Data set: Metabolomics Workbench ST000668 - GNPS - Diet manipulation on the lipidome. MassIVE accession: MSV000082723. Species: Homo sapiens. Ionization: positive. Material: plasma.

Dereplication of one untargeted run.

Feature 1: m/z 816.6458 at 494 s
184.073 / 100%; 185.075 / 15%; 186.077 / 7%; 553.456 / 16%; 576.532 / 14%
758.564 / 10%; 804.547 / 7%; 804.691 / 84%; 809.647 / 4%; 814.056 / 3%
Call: Fragments are those of a phosphatidylcholine. Mass fits PC 38:1, C46H90NO8P, as [M+H]+. Sum composition; the individual chains are not resolved.
Fragment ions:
m/z 184.073 C5H15NO4P+
m/z 553.456 C30H66O6P+
m/z 576.532 C37H70NO3+

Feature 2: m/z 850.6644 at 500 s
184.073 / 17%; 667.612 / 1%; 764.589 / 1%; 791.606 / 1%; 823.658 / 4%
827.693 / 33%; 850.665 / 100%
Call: [M+H]+ of PC O-42:5, C50H92NO7P (rule-based lipid annotation). Only the total of carbons and double bonds is known.
Fragment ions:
m/z 184.073 C5H15NO4P+
m/z 823.658 C49H92O7P+ (HCN lost)
m/z 850.665 precursor

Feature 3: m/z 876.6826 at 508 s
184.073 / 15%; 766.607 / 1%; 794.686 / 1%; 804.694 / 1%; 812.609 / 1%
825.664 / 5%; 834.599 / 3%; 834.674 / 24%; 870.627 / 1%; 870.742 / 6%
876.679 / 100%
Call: Lipid: PC O-44:6 (C52H94NO7P, [M+H]+).
Fragment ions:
m/z 184.073 C5H15NO4P+
m/z 804.694 C50H95NO4P+ (C2O3 lost)
m/z 825.664 C48H92NO7P+•
m/z 834.674 C50H93NO6P+ (C2H2O lost)
m/z 876.679 precursor

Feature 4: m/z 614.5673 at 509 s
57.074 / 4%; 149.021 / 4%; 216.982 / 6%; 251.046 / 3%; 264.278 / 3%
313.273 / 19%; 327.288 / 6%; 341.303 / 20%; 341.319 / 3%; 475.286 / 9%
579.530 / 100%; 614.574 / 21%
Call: Lipid: DG 16:0_18:0 (C37H72O5, [M+NH4]+).
Fragment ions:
m/z 313.273 C19H37O3+
m/z 327.288 C20H39O3+
m/z 341.303 C21H41O3+
m/z 614.574 precursor

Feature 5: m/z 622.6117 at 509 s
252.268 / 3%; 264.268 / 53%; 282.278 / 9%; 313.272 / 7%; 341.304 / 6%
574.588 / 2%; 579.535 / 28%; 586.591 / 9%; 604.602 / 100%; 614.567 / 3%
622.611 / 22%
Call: Head-group and chain ions give ceramide: Cer 18:1;O2/22:0, C40H79NO3, [M+H]+.
Fragment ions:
m/z 264.268 C18H34N+
m/z 282.278 C18H36NO+
m/z 313.272 C19H37O3+
m/z 341.304 C21H41O3+
m/z 586.591 C40H76NO+ (2 H2O lost)
m/z 604.602 C40H78NO2+ (H2O lost)
m/z 622.611 precursor
